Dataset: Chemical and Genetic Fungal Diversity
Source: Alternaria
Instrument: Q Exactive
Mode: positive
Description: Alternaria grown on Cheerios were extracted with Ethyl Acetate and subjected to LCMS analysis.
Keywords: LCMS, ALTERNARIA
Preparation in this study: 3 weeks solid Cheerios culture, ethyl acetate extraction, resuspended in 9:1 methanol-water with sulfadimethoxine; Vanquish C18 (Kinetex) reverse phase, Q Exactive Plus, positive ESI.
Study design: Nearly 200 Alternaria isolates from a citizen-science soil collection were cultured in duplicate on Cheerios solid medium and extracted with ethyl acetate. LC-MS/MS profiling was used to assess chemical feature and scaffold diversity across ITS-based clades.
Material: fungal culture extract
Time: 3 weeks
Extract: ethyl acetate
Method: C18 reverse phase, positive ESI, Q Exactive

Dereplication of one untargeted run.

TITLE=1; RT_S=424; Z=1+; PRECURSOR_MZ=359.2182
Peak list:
214.107  7
272.080  4
299.197  100 [C18H28NaO2+]
300.201  12
359.218  31 [C20H32NaO4+ (precursor)]
Annotation: Likely formula C20H32O4 ([M+Na]+, ion C20H32NaO4+).
Candidates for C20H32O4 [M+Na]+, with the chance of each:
- 8-acetyloxyoctadeca-9,12,15-trienoic acid, CCC=CCC=CCC=CC(CCCCCCC(=O)O)OC(C)=O: 15%
- CC(=O)OC1(C)CCC2C3CCC(CC(=O)O)C(C)C3CCC21C: 8%
- 9-acetyloxyoctadeca-10,12,15-trienoic acid, CCC=CCC=CC=CC(CCCCCCCC(=O)O)OC(C)=O: 8%
- CC(=O)OC1CC(C)C2(CCCC(=O)O2)C2(C)CCCC(C)(C)C12: 4%
- none of these: 65%

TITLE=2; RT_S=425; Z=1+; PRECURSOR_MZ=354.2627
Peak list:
67.054  95 [C5H7+]
79.054  24 [C6H7+]
81.070  100 [C6H9+]
93.070  72 [C7H9+]
95.085  38 [C7H11+]
107.085  38 [C8H11+]
109.101  30 [C8H13+]
119.085  22 [C9H11+]
121.101  40 [C9H13+]
123.117  66 [C9H15+]
133.101  30 [C10H13+]
135.116  20 [C10H15+]
147.116  38 [C11H15+]
149.132  24 [C11H17+]
161.132  19 [C12H17+]
163.148  25 [C12H19+]
171.116  21 [C13H15+]
207.137  30 [C13H19O2+]
217.195  35 [C16H25+]
241.194  20 [C18H25+]
259.205  19 [C18H27O+]
277.216  84 [C18H29O2+]
Annotation: The ion is C20H36NO4+.

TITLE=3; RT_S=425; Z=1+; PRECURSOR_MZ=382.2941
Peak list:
56.050  11 [C3H6N+]
67.054  24 [C5H7+]
69.070  10 [C5H9+]
74.060  35 [C3H8NO+]
79.054  6 [C6H7+]
81.070  25 [C6H9+]
83.085  7 [C6H11+]
93.070  13 [C7H9+]
95.085  17 [C7H11+]
102.055  44 [C4H8NO2+]
107.085  12 [C8H11+]
109.101  25 [C8H13+]
119.085  8 [C9H11+]
120.065  100 [C4H10NO3+]
121.101  9 [C9H13+]
123.116  11 [C9H15+]
125.096  13 [C8H13O+]
133.101  6 [C10H13+]
147.117  7 [C11H15+]
277.216  19 [C18H29O2+]
341.205  8
382.293  10 [C22H40NO4+ (precursor)]
Annotation: The ion is C22H40NO4+.

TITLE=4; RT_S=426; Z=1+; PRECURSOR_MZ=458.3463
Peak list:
57.070  27 [C4H9+]
69.070  13 [C5H9+]
71.085  61 [C5H11+]
81.070  5 [C6H9+]
83.085  6 [C6H11+]
85.101  37 [C6H13+]
87.044  5 [C4H7O2+]
89.059  99
93.070  9 [C7H9+]
121.064  74 [C8H9O+]
130.086  6
133.086  69
147.080  11 [C10H11O+]
165.091  51 [C10H13O2+]
177.112  11
209.117  22 [C12H17O3+]
227.126  5 [C12H19O4+]
247.205  19 [C17H27O+]
291.231  20
315.179  100 [C16H27O6+]
316.183  9
441.320  29 [C25H45O6+]
Annotation: The ion is C25H48NO6+. Likely class: Benzene and substituted derivatives.

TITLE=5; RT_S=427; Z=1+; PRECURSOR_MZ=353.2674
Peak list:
67.054  46 [C5H7+]
79.054  15 [C6H7+]
81.070  64 [C6H9+]
93.070  31 [C7H9+]
95.085  56 [C7H11+]
107.085  27 [C8H11+]
109.101  38 [C8H13+]
121.101  33 [C9H13+]
123.117  31 [C9H15+]
131.085  15 [C10H11+]
133.101  15 [C10H13+]
135.116  30 [C10H15+]
147.117  16 [C11H15+]
149.132  25 [C11H17+]
159.116  16 [C12H15+]
163.148  19 [C12H19+]
173.132  20 [C13H17+]
243.210  28 [C18H27+]
261.221  100 [C18H29O+]
262.224  14
335.257  15 [C21H35O3+]
353.268  28 [C21H37O4+ (precursor)]
Annotation: Lipid MG 18:3 (C21H36O4, [M+H]+); chains and positions are not fixed.

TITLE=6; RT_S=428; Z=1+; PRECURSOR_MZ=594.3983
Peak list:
101.060  8 [C5H9O2+]
101.096  5 [C6H13O+]
119.070  5 [C5H11O3+]
135.080  75 [C9H11O+]
173.096  35 [C12H13O+]
175.111  6 [C12H15O+]
175.132  4 [C9H19O3+]
191.106  9 [C12H15O2+]
235.132  5 [C14H19O3+]
253.143  13 [C14H21O4+]
309.205  100 [C18H29O4+]
310.208  10
Annotation: Likely formula C33H52O8 ([M+NH4]+, ion C33H56NO8+). Likely class: Benzene and substituted derivatives.
Candidates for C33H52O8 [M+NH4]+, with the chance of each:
- CCCCOCCOCC(O)COc1ccc(C(C)(C)c2ccc(OCC(O)COCCOCCCC)cc2)cc1 (in silico): 21%
- none of these: 79%

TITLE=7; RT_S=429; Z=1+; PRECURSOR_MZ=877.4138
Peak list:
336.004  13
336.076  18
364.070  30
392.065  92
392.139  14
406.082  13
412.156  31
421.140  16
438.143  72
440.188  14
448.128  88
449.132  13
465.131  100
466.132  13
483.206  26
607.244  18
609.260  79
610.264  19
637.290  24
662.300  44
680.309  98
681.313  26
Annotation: Unassigned.

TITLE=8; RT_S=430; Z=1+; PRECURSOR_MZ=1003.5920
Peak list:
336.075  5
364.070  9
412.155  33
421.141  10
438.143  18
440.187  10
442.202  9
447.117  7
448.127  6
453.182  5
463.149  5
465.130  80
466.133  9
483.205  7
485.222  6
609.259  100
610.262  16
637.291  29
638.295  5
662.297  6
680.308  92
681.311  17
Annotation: Unassigned.

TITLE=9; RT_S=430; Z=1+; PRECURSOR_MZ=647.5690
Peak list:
62.060  100 [C2H8NO+]
74.060  7 [C3H8NO+]
81.070  6 [C6H9+]
86.096  30 [C5H12N+]
95.085  6 [C7H11+]
109.101  4 [C8H13+]
166.086  5 [C9H12NO2+]
267.133  5 [C13H19N2O4+]
306.278  4 [C20H36NO+]
307.261  4 [C20H35O2+]
324.289  49 [C20H38NO2+]
325.292  6
Annotation: The ion is C40H75N2O4+.

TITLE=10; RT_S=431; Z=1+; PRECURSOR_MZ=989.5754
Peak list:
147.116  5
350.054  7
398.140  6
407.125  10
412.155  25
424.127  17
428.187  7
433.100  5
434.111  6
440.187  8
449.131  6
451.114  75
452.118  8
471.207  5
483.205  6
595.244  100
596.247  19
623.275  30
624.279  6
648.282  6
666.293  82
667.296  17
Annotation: Unassigned.

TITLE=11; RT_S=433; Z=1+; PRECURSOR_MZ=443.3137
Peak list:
57.070  17 [C4H9+]
69.070  100 [C5H9+]
81.070  11 [C6H9+]
83.085  28 [C6H11+]
93.070  8 [C7H9+]
95.085  10 [C7H11+]
107.085  11 [C8H11+]
109.101  8 [C8H13+]
121.101  6 [C9H13+]
123.117  7 [C9H15+]
125.132  11 [C9H17+]
133.101  6 [C10H13+]
145.101  8 [C11H13+]
147.116  9 [C11H15+]
173.096  7 [C12H13O+]
177.090  10 [C11H13O2+]
191.106  18 [C12H15O2+]
193.122  16 [C12H17O2+]
315.231  10 [C21H31O2+]
317.246  13 [C21H33O2+]
425.305  24 [C28H41O3+]
426.097  7
Annotation: The ion is C28H43O4+.

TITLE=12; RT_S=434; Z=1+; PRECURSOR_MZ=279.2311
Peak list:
67.054  72 [C5H7+]
69.070  11 [C5H9+]
81.070  100 [C6H9+]
83.085  9 [C6H11+]
93.070  10 [C7H9+]
95.085  91 [C7H11+]
97.101  6 [C7H13+]
107.085  11 [C8H11+]
109.101  58 [C8H13+]
121.101  12 [C9H13+]
123.117  40 [C9H15+]
133.101  6 [C10H13+]
135.117  10 [C10H15+]
137.132  18 [C10H17+]
147.117  6 [C11H15+]
149.023  13
149.132  8 [C11H17+]
173.132  9
187.148  6
243.210  8 [C18H27+]
261.221  12 [C18H29O+]
279.231  43 [C18H31O2+ (precursor)]
Annotation: The ion is C18H31O2+. Likely class: Fatty Acyls.

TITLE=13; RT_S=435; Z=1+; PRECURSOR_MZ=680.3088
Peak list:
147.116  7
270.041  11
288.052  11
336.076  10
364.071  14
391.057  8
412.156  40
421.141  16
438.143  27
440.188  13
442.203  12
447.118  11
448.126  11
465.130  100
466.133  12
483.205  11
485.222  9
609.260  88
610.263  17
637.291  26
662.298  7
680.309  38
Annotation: No annotation.

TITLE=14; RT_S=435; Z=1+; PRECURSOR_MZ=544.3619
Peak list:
57.070  15 [C4H9+]
69.070  66 [C5H9+]
74.023  21 [C2H4NO2+]
81.070  39 [C6H9+]
83.085  23 [C6H11+]
88.039  45 [C3H6NO2+]
93.070  26 [C7H9+]
95.085  35 [C7H11+]
107.085  47 [C8H11+]
109.101  23 [C8H13+]
116.034  25 [C4H6NO3+]
121.101  21 [C9H13+]
134.045  100 [C4H8NO4+]
135.116  14 [C10H15+]
145.101  16 [C11H13+]
149.132  17 [C11H17+]
157.101  55 [C12H13+]
161.096  14 [C11H13O+]
173.096  58 [C12H13O+]
175.111  62 [C12H15O+]
187.111  25 [C13H15O+]
377.319  28 [C28H41+]
Annotation: The ion is C32H50NO6+.

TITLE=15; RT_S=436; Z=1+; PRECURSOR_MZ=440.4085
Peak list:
57.070  4 [C4H9+]
62.060  19 [C2H8NO+]
81.070  3 [C6H9+]
84.081  4 [C5H10N+]
85.065  8 [C5H9O+]
102.091  19 [C5H12NO+]
123.116  6 [C9H15+]
283.262  50 [C18H35O2+]
284.266  5
300.289  12 [C18H38NO2+]
340.320  79 [C21H42NO2+]
341.323  10
440.408  100 [C27H54NO3+ (precursor)]
Annotation: Likely formula C27H53NO3 ([M+H]+, ion C27H54NO3+).
Candidates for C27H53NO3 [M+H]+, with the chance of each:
- CCCCCCCCCCCCCCCC(=O)OCCN1C(C)(C)CC(O)CC1(C)C (in silico): 20%
- none of these: 80%

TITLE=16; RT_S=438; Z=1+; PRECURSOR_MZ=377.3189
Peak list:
57.070  21 [C4H9+]
67.054  4 [C5H7+]
69.070  100 [C5H9+]
71.085  4 [C5H11+]
81.070  18 [C6H9+]
83.085  29 [C6H11+]
95.085  7 [C7H11+]
107.085  5 [C8H11+]
109.101  8 [C8H13+]
121.101  4 [C9H13+]
125.132  10 [C9H17+]
157.101  13 [C12H13+]
159.116  4 [C12H15+]
183.116  9 [C14H15+]
199.148  5 [C15H19+]
211.148  5 [C16H19+]
225.163  4 [C17H21+]
251.179  16 [C19H23+]
252.186  12 [C19H24+•]
253.194  12 [C19H25+]
293.225  10 [C22H29+]
377.319  48 [C28H41+ (precursor)]
Annotation: The ion is C28H41+. Likely class: Steroids and steroid derivatives. Possibly an in-source product of 14.

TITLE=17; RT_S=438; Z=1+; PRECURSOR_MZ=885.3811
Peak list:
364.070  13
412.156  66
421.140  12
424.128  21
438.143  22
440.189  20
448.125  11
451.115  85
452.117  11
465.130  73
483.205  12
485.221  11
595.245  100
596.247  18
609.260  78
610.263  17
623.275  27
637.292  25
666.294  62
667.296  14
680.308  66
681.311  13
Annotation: No confident match or formula.

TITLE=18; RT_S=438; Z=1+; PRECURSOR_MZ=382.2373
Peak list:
81.070  11 [C6H9+]
98.023  10 [C4H4NO2+]
145.101  5 [C11H13+]
197.132  5 [C15H17+]
199.148  9 [C15H19+]
211.147  5 [C16H19+]
227.143  5 [C16H19O+]
239.179  16 [C18H23+]
240.187  5 [C18H24+•]
258.148  7 [C16H20NO2+]
270.148  10 [C17H20NO2+]
279.174  6 [C20H23O+]
281.189  8 [C20H25O+]
282.148  5 [C18H20NO2+]
288.159  6 [C17H22NO3+]
296.164  11 [C19H22NO2+]
302.174  13 [C18H24NO3+]
307.168  6 [C21H23O2+]
314.174  22 [C19H24NO3+]
338.211  17 [C22H28NO2+]
340.190  10 [C21H26NO3+]
382.236  100 [C24H32NO3+ (precursor)]
Annotation: The ion is C24H32NO3+.

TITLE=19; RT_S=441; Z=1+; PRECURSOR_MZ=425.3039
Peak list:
69.070  10 [C5H9+]
71.049  100 [C4H7O+]
71.085  4 [C5H11+]
81.070  5 [C6H9+]
83.085  5 [C6H11+]
89.059  4
95.085  9 [C7H11+]
107.085  6 [C8H11+]
109.101  7 [C8H13+]
121.101  5 [C9H13+]
123.116  13 [C9H15+]
133.101  13 [C10H13+]
147.116  8 [C11H15+]
161.132  5 [C12H17+]
189.090  27 [C12H13O2+]
283.168  8 [C19H23O2+]
285.184  15 [C19H25O2+]
337.215  4 [C23H29O2+]
407.292  7 [C28H39O2+]
425.304  26 [C28H41O3+ (precursor)]
Annotation: The ion is C28H41O3+.

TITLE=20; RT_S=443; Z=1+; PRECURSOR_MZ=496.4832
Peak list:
60.044  10 [C2H6NO+]
113.096  4 [C7H13O+]
170.153  100 [C10H20NO+]
171.157  5
184.169  7 [C11H22NO+]
310.309  8 [C20H40NO+]
496.482  89 [C30H62N3O2+ (precursor)]
Annotation: Likely formula C30H61N3O2 ([M+H]+, ion C30H62N3O2+).
Candidates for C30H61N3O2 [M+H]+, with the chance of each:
- CCCCCCCCCCCCCCCC(=O)NCCCCNCCCNC(=O)CCCCCC (in silico): 11%
- none of these: 89%
